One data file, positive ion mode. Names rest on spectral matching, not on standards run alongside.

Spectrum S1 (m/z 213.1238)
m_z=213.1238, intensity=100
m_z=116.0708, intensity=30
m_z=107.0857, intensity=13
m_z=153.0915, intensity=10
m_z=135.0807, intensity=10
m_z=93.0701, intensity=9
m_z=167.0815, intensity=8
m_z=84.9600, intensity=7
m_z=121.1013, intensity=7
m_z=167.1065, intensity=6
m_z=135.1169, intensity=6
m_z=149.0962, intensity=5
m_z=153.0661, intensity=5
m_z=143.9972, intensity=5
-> Likely formula C10H16N2O3 ([M+H]+, ion C10H17N2O3+). It comes off at 0.9 min.
Peaks: 93.0701 C7H9+; 107.0857 C8H11+; 116.0708 C5H10NO2+ (C5H7NO lost); 121.1013 C9H13+ (CH4N2O3 lost); 135.0807 C9H11O+ (CH6N2O2 lost); 153.0661 C7H9N2O2+ (C3H8O lost); 153.0915 C9H13O2+ (CH4N2O lost); 167.0815 C8H11N2O2+ (C2H6O lost); 213.1238 C10H17N2O3+ precursor
Structure candidates for C10H16N2O3 [M+H]+, most likely first: Pro-Pro, O=C(O)C1CCCN1C(=O)C1CCCN1, p=14%; none of these, p=86%

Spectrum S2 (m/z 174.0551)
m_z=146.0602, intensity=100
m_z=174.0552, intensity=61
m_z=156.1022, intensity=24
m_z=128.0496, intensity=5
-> Likely formula C10H7NO2 ([M+H]+, ion C10H8NO2+). It comes off at 2.8 min.
Peaks: 128.0496 C9H6N+ (CH2O2 lost); 146.0602 C9H8NO+ (CO lost); 174.0552 C10H8NO2+ precursor
Structure candidates for C10H7NO2 [M+H]+, most likely first: 2-quinolinecarboxylic acid, O=C(O)c1ccc2ccccc2n1, p=47%; none of these, p=53%

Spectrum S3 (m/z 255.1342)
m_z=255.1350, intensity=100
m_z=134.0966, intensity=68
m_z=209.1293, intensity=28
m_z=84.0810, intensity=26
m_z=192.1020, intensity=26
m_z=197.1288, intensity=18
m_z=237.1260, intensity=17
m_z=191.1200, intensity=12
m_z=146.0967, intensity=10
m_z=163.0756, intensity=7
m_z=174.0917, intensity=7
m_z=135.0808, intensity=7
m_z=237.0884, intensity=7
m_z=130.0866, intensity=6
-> Likely formula C12H18N2O4 ([M+H]+, ion C12H19N2O4+). It comes off at 2.6 min.
Peaks: 84.0810 C5H10N+; 130.0866 C6H12NO2+; 134.0966 C9H12N+; 135.0808 C9H11O+; 146.0967 C10H12N+; 163.0756 C10H11O2+ (C2H8N2O2 lost); 174.0917 C11H12NO+ (CH7NO3 lost); 192.1020 C11H14NO2+ (CH5NO2 lost); 197.1288 C10H17N2O2+ (C2H2O2 lost); 209.1293 C11H17N2O2+ (CH2O2 lost); 255.1350 C12H19N2O4+ precursor
Structure candidates for C12H18N2O4 [M+H]+, most likely first: pyrraline, NC(CCCCn1c(C=O)ccc1CO)C(=O)O, p=9%; NC(CCCCn1cccc1C(=O)CO)C(=O)O (in silico), p=5%; none of these, p=86%

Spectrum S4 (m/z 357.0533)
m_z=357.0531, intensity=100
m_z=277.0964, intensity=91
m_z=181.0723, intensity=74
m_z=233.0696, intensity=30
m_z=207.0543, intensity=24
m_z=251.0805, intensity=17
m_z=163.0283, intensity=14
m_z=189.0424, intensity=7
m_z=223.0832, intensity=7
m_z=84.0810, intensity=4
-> No annotation. It comes off at 1.9 min.

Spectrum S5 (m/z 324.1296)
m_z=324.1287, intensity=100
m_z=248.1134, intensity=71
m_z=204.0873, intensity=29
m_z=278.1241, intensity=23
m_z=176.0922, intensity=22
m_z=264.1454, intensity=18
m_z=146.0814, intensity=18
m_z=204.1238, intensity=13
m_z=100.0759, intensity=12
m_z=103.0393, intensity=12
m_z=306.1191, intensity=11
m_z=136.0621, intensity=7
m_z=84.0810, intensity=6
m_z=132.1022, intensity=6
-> Likely formula C12H21NO9 ([M+H]+, ion C12H22NO9+). It comes off at 0.9 min.
Peaks: 84.0810 C5H10N+; 100.0759 C5H10NO+; 103.0393 C4H7O3+; 132.1022 C6H14NO2+; 146.0814 C6H12NO3+; 176.0922 C7H14NO4+; 204.0873 C8H14NO5+; 204.1238 C9H18NO4+; 248.1134 C10H18NO6+ (C2H4O3 lost); 278.1241 C11H20NO7+ (CH2O2 lost); 306.1191 C12H20NO8+ (H2O lost); 324.1287 C12H22NO9+ precursor

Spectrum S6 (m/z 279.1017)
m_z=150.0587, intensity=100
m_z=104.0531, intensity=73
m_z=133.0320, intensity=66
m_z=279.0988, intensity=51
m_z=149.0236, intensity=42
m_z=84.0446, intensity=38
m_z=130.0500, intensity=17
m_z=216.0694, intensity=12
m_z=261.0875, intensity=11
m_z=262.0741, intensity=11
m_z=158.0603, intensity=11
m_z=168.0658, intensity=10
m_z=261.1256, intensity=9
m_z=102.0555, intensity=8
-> C10H18N2O5S, [M+H]+: gamma-Glutamylmethionine or an isomer (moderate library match). CSCCC(N=C(O)CCC(N)C(=O)O)C(=O)O. Belongs to Organic acids and derivatives > Carboxylic acids and derivatives. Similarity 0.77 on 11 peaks. It comes off at 1.4 min.
Peaks: 84.0446 C4H6NO+; 102.0555 C4H8NO2+; 104.0531 C4H10NS+; 130.0500 C5H8NO3+; 133.0320 C5H9O2S+; 150.0587 C5H12NO2S+; 168.0658 C8H10NO3+; 216.0694 C9H14NO3S+ (CH5NO2 lost); 262.0741 C10H16NO5S+ (NH3 lost); 279.0988 C10H19N2O5S+ precursor

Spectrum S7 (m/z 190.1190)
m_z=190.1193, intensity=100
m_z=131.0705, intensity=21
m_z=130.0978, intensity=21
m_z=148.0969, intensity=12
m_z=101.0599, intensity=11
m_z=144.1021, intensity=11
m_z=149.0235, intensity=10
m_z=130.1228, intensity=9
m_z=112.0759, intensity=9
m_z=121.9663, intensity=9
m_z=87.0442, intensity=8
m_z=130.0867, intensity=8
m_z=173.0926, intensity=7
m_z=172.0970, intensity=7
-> Likely formula C7H15N3O3 ([M+H]+, ion C7H16N3O3+). It comes off at 0.9 min.
Peaks: 87.0442 C4H7O2+; 101.0599 C5H9O2+ (C2H7N3O lost); 112.0759 C6H10NO+ (CH6N2O2 lost); 130.0867 C6H12NO2+ (CH4N2O lost); 130.0978 C5H12N3O+ (C2H4O2 lost); 131.0705 C6H11O3+ (CH5N3 lost); 148.0969 C6H14NO3+ (CH2N2 lost); 173.0926 C7H13N2O3+ (NH3 lost); 190.1193 C7H16N3O3+ precursor

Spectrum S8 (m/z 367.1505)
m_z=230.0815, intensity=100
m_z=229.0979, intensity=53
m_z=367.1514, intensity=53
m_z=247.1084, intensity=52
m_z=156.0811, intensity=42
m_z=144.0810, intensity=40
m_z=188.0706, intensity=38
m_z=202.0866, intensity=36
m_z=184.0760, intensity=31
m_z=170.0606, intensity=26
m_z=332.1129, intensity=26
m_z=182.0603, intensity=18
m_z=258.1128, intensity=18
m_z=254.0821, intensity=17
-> Formula C17H22N2O7 ([M+H]+), rings plus double bonds: 8. No structure assigned. It comes off at 1.5 min.
Peaks: 144.0810 C10H10N+; 156.0811 C11H10N+; 170.0606 C11H8NO+; 182.0603 C12H8NO+; 184.0760 C12H10NO+; 188.0706 C11H10NO2+; 202.0866 C12H12NO2+; 229.0979 C13H13N2O2+; 230.0815 C13H12NO3+; 247.1084 C13H15N2O3+; 254.0821 C15H12NO3+; 258.1128 C15H16NO3+; 332.1129 C17H18NO6+ (H2O + NH3 lost); 367.1514 C17H23N2O7+ precursor

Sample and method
Source given for the study: environmental samples
MS platform: Q Exactive
Material: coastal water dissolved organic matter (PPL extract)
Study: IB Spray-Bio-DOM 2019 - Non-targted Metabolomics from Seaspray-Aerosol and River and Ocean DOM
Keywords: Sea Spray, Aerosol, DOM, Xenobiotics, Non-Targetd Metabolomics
